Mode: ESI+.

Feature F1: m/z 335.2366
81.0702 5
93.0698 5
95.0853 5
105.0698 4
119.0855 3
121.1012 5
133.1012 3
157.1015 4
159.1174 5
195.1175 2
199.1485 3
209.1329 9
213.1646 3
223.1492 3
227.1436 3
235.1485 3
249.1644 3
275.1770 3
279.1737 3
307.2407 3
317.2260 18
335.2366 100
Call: Best ion formula, uncertain: C24H31O+. (p = 0.76). Elutes at 3.9 min.
Assigned peaks: 81.0702 C6H9+ | 93.0698 C7H9+ | 95.0853 C7H11+ | 105.0698 C8H9+ | 119.0855 C9H11+ | 121.1012 C9H13+ | 133.1012 C10H13+ | 157.1015 C12H13+ | 159.1174 C12H15+ | 195.1175 C15H15+ | 199.1485 C15H19+ | 209.1329 C16H17+ | 213.1646 C16H21+ | 227.1436 C16H19O+ | 235.1485 C18H19+ | 249.1644 C19H21+ (C5H10O lost) | 279.1737 C20H23O+ (C4H8 lost) | 317.2260 C24H29+ (H2O lost) | 335.2366 precursor

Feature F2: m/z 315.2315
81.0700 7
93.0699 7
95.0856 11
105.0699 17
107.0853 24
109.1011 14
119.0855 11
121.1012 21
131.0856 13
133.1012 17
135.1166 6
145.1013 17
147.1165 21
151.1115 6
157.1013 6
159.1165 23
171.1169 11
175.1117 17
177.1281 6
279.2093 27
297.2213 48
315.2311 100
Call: The ion is C21H31O2+. (p = 1.00). Elutes at 4.0 min.
Assigned peaks: 81.0700 C6H9+ | 93.0699 C7H9+ | 95.0856 C7H11+ | 105.0699 C8H9+ | 107.0853 C8H11+ | 109.1011 C8H13+ | 119.0855 C9H11+ | 121.1012 C9H13+ | 131.0856 C10H11+ | 133.1012 C10H13+ | 135.1166 C10H15+ | 145.1013 C11H13+ | 147.1165 C11H15+ | 151.1115 C10H15O+ | 157.1013 C12H13+ | 159.1165 C12H15+ | 171.1169 C13H15+ | 175.1117 C12H15O+ | 177.1281 C12H17O+ | 297.2213 C21H29O+ (H2O lost) | 315.2311 precursor
Candidates, with the chance of each: Alfaxalone, CC(=O)C1CCC2C3CCC4CC(O)CCC4(C)C3C(=O)CC12C as [M+H-H2O]+, p=47% | 21-Hydroxypregnenolone, CC12CCC(O)CC1=CCC1C2CCC2(C)C(C(=O)CO)CCC12 as [M+H-H2O]+, p=8% | CC(=O)C1=CC(O)C2C3CCC4CC(O)CCC4(C)C3CCC12C as [M+H-H2O]+, p=7% | CC(=O)C12OC1CC1C3CCC4CC(O)CCC4(C)C3CCC12C as [M+H-H2O]+, p=7% | 16-Dehydropregnenolone, CC(=O)C1=CCC2C3CC=C4CC(O)CCC4(C)C3CCC12C as [M+H]+, p=6% | none of these, p=25%

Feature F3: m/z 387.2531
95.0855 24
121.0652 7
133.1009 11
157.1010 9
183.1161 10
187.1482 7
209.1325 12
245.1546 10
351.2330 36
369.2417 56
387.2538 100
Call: The ion is C24H35O4+. (p = 1.00). Elutes at 4.0 min.
Assigned peaks: 95.0855 C7H11+ | 121.0652 C8H9O+ | 133.1009 C10H13+ | 157.1010 C12H13+ | 183.1161 C14H15+ | 187.1482 C14H19+ | 209.1325 C16H17+ | 351.2330 C24H31O2+ (2 H2O lost) | 369.2417 C24H33O3+ (H2O lost) | 387.2538 precursor

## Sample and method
Organism or sample type: Rattus
Instrument: Q Exactive
Preparation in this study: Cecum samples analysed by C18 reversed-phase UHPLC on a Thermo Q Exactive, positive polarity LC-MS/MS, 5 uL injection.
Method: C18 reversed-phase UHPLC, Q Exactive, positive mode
Material: cecum
Project: SEED - Rat Cecum
